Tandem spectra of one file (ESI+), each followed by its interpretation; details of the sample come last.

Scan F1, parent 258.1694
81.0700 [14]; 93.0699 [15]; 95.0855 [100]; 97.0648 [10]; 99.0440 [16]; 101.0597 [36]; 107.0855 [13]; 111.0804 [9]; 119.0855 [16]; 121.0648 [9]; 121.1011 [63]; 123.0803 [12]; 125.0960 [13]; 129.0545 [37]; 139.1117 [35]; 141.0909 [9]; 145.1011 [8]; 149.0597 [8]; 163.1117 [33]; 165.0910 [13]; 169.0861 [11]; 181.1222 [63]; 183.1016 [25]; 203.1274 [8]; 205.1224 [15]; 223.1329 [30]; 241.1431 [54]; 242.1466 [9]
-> Ion formula C13H24NO4+; adduct and structure open. Estimated probability 1.00. tR 2.4 min.
Assigned peaks: 81.0700: C6H9+; 93.0699: C7H9+; 95.0855: C7H11+; 97.0648: C6H9O+; 99.0440: C5H7O2+; 101.0597: C5H9O2+; 107.0855: C8H11+; 111.0804: C7H11O+; 119.0855: C9H11+; 121.0648: C8H9O+; 129.0545: C6H9O3+; 139.1117: C9H15O+; 141.0909: C8H13O2+; 145.1011: C11H13+; 163.1117: C11H15O+ (loss of C2H9NO3); 165.0910: C10H13O2+ (loss of C3H11NO2); 169.0861: C9H13O3+ (loss of C4H11NO); 181.1222: C11H17O2+ (loss of C2H7NO2); 183.1016: C10H15O3+ (loss of C3H9NO); 203.1274: C10H19O4+ (loss of C3H5N); 205.1224: C13H17O2+ (loss of 2 H2O + NH3); 223.1329: C13H19O3+ (loss of H2O + NH3); 241.1431: C13H21O4+ (loss of NH3)

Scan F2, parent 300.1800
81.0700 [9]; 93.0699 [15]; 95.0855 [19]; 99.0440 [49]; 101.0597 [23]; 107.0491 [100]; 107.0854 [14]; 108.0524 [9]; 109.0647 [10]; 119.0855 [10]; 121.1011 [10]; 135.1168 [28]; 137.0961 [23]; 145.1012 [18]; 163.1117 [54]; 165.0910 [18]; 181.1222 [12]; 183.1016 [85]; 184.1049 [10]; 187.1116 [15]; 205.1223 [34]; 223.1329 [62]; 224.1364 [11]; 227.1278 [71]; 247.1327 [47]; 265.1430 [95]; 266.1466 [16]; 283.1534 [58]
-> Ion C15H26NO5+, likely [M+NH4]+ of C15H22O5; structure open. Estimated probability 0.98. tR 2.5 min.
Assigned peaks: 81.0700: C6H9+; 93.0699: C7H9+; 95.0855: C7H11+; 99.0440: C5H7O2+; 101.0597: C5H9O2+; 107.0491: C7H7O+; 107.0854: C8H11+; 109.0647: C7H9O+; 119.0855: C9H11+; 135.1168: C10H15+; 137.0961: C9H13O+; 145.1012: C11H13+; 163.1117: C11H15O+; 165.0910: C10H13O2+; 181.1222: C11H17O2+; 183.1016: C10H15O3+; 187.1116: C13H15O+; 205.1223: C13H17O2+ (loss of C2H9NO3); 223.1329: C13H19O3+ (loss of C2H7NO2); 227.1278: C12H19O4+ (loss of C3H7NO); 247.1327: C15H19O3+ (loss of 2 H2O + NH3); 265.1430: C15H21O4+ (loss of H2O + NH3); 283.1534: C15H23O5+ (loss of NH3)
Ranked candidates for C15H22O5 [M+NH4]+: 0.08 artemisinin, CC1CCC2C(C)C(=O)OC3OC4(C)CCC1C32OO4; 0.04 Pleurospiroketal A, C=C1C2CCC(C)(O)C(O)C2OC12OC(C)(C)CC2=O; 0.04 4,4-bis(2-oxopropyl)nonane-2,5,8-trione, CC(=O)CCC(=O)C(CC(C)=O)(CC(C)=O)CC(C)=O; 0.03 C=C1C(=O)OC(CC(C)=O)C1CC(=O)C(C)CCCO; 0.81 none of these

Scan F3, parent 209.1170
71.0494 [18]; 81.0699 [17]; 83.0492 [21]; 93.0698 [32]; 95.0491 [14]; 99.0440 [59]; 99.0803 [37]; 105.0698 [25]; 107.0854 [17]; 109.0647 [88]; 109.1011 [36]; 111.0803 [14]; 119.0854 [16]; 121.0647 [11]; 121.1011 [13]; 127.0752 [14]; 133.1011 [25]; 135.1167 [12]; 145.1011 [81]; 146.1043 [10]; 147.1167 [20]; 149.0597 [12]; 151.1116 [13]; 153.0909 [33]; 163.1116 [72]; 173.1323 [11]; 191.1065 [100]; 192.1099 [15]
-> Ion formula C12H17O3+; adduct and structure open. Estimated probability 1.00. tR 2.5 min.
Assigned peaks: 71.0494: C4H7O+; 81.0699: C6H9+; 83.0492: C5H7O+; 93.0698: C7H9+; 95.0491: C6H7O+; 99.0440: C5H7O2+; 99.0803: C6H11O+; 105.0698: C8H9+; 107.0854: C8H11+; 109.0647: C7H9O+; 109.1011: C8H13+; 111.0803: C7H11O+ (loss of C5H6O2); 119.0854: C9H11+ (loss of C3H6O3); 121.0647: C8H9O+ (loss of C4H8O2); 127.0752: C7H11O2+ (loss of C5H6O); 133.1011: C10H13+ (loss of C2H4O3); 135.1167: C10H15+ (loss of C2H2O3); 145.1011: C11H13+ (loss of CH2O2 + H2O); 147.1167: C11H15+ (loss of CH2O3); 149.0597: C9H9O2+ (loss of C3H8O); 151.1116: C10H15O+ (loss of C2H2O2); 153.0909: C9H13O2+ (loss of C3H4O); 163.1116: C11H15O+ (loss of CH2O2); 191.1065: C12H15O2+ (loss of H2O)

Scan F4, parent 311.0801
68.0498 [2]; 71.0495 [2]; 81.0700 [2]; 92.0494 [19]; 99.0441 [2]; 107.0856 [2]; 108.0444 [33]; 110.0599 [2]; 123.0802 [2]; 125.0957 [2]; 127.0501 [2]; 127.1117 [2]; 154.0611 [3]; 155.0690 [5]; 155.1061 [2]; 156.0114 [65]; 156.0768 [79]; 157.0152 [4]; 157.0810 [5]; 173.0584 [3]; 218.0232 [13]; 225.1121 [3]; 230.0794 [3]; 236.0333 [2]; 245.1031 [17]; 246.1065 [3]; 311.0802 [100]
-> Sulfadimethoxine, C12H14N4O4S, [M+H]+, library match (level 2). SMILES COc1cc(NS(=O)(=O)c2ccc(N)cc2)nc(OC)n1 The isomer Sulfadoxine (COc1ncnc(NS(=O)(=O)c2ccc(N)cc2)c1OC) fits about as well. Belongs to Benzene and substituted derivatives. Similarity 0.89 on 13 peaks. tR 2.5 min.
Assigned peaks: 92.0494: C6H6N+; 108.0444: C6H6NO+; 110.0599: C6H8NO+; 127.0501: C5H7N2O2+; 154.0611: C6H8N3O2+; 156.0114: C6H6NO2S+; 156.0768: C6H10N3O2+; 218.0232: C6H8N3O4S+ (loss of C6H7N); 245.1031: C12H13N4O2+ (loss of H2O2S); 311.0802: precursor

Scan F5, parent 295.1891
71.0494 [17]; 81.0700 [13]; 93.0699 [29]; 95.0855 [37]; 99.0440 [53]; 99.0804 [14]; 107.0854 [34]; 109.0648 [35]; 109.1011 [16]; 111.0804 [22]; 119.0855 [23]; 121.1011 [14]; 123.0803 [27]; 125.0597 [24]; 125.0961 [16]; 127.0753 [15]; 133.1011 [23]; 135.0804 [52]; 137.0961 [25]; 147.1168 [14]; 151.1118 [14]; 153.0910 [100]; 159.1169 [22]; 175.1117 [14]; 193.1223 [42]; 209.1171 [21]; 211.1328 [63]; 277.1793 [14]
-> Ion formula C17H27O4+; adduct and structure open. Estimated probability 0.99. tR 2.4 min.
Assigned peaks: 71.0494: C4H7O+; 81.0700: C6H9+; 93.0699: C7H9+; 95.0855: C7H11+; 99.0440: C5H7O2+; 99.0804: C6H11O+; 107.0854: C8H11+; 109.0648: C7H9O+; 109.1011: C8H13+; 111.0804: C7H11O+; 119.0855: C9H11+; 125.0597: C7H9O2+; 127.0753: C7H11O2+; 133.1011: C10H13+; 137.0961: C9H13O+; 147.1168: C11H15+; 151.1118: C10H15O+; 153.0910: C9H13O2+; 159.1169: C12H15+; 175.1117: C12H15O+; 193.1223: C12H17O2+; 209.1171: C12H17O3+ (loss of C5H10O); 211.1328: C12H19O3+ (loss of C5H8O); 277.1793: C17H25O3+ (loss of H2O)

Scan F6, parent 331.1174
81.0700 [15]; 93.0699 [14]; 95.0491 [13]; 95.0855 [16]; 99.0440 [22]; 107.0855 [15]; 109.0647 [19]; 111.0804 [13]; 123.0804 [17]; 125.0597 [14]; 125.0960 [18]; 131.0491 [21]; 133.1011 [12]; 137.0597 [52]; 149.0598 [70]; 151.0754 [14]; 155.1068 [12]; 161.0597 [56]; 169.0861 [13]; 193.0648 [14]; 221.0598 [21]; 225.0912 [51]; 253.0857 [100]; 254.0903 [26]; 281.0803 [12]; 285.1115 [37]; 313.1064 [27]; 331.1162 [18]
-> Ion C18H19O6+, likely [M+H]+ of C18H18O6; structure open. Estimated probability 0.97. tR 2.5 min.
Assigned peaks: 81.0700: C6H9+; 93.0699: C7H9+; 95.0491: C6H7O+; 95.0855: C7H11+; 99.0440: C5H7O2+; 107.0855: C8H11+; 109.0647: C7H9O+; 111.0804: C7H11O+; 125.0597: C7H9O2+; 131.0491: C9H7O+; 133.1011: C10H13+; 137.0597: C8H9O2+; 149.0598: C9H9O2+; 151.0754: C9H11O2+; 161.0597: C10H9O2+; 169.0861: C9H13O3+; 193.0648: C14H9O+; 221.0598: C15H9O2+; 225.0912: C15H13O2+; 253.0857: C16H13O3+ (loss of C2H6O3); 281.0803: C17H13O4+ (loss of CH6O2); 285.1115: C17H17O4+ (loss of CH2O2); 313.1064: C18H17O5+ (loss of H2O); 331.1162: precursor
Ranked candidates for C18H18O6 [M+H]+: 0.09 Ficusal, COc1cc(C2Oc3c(OC)cc(C=O)cc3C2CO)ccc1O; 0.04 3,4-bis(4-hydroxy-3-methoxyphenyl)oxolan-2-one, COc1cc(C2COC(=O)C2c2ccc(O)c(OC)c2)ccc1O; 0.87 none of these

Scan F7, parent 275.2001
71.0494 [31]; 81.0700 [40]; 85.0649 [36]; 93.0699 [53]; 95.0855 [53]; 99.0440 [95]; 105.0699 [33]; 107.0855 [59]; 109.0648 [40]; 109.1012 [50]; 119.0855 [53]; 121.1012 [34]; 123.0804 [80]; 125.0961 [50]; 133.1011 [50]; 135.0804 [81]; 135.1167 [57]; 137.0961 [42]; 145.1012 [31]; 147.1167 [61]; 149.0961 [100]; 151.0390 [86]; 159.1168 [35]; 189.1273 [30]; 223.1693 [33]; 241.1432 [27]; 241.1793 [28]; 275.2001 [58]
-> Ion formula C18H27O2+; adduct and structure open. Estimated probability 1.00. tR 2.5 min.
Assigned peaks: 71.0494: C4H7O+; 81.0700: C6H9+; 85.0649: C5H9O+; 93.0699: C7H9+; 95.0855: C7H11+; 99.0440: C5H7O2+; 105.0699: C8H9+; 107.0855: C8H11+; 109.0648: C7H9O+; 109.1012: C8H13+; 119.0855: C9H11+; 133.1011: C10H13+; 135.1167: C10H15+; 137.0961: C9H13O+; 145.1012: C11H13+; 147.1167: C11H15+; 149.0961: C10H13O+; 159.1168: C12H15+; 189.1273: C13H17O+ (loss of C5H10O); 223.1693: C14H23O2+ (loss of C4H4); 275.2001: precursor

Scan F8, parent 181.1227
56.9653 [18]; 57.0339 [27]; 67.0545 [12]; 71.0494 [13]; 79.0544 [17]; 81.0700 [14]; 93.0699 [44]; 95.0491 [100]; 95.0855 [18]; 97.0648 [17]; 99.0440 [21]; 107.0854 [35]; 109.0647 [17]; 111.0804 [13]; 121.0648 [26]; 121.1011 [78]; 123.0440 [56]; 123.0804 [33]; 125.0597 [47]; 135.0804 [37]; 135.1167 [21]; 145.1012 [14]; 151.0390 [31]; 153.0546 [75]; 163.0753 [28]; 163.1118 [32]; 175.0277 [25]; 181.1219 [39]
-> Ion formula C11H17O2+; adduct and structure open. Estimated probability 1.00. tR 2.4 min.
Assigned peaks: 57.0339: C3H5O+; 67.0545: C5H7+; 71.0494: C4H7O+; 79.0544: C6H7+; 81.0700: C6H9+; 93.0699: C7H9+ (loss of C4H8O2); 95.0491: C6H7O+ (loss of C5H10O); 95.0855: C7H11+ (loss of C4H6O2); 97.0648: C6H9O+ (loss of C5H8O); 99.0440: C5H7O2+ (loss of C6H10); 107.0854: C8H11+ (loss of C3H6O2); 109.0647: C7H9O+ (loss of C4H8O); 111.0804: C7H11O+ (loss of C4H6O); 121.0648: C8H9O+ (loss of C3H8O); 123.0440: C7H7O2+ (loss of C4H10); 125.0597: C7H9O2+ (loss of C4H8); 135.1167: C10H15+ (loss of CH2O2); 145.1012: C11H13+ (loss of 2 H2O); 163.1118: C11H15O+ (loss of H2O); 181.1219: precursor

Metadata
Organism: Homo sapiens
Acquired on: Q Exactive
Sample: time: day 5; extract: ethanol-water (9:1); method: C18 reverse phase, positive ESI, Q Exactive; material: oral cavity swab
MassIVE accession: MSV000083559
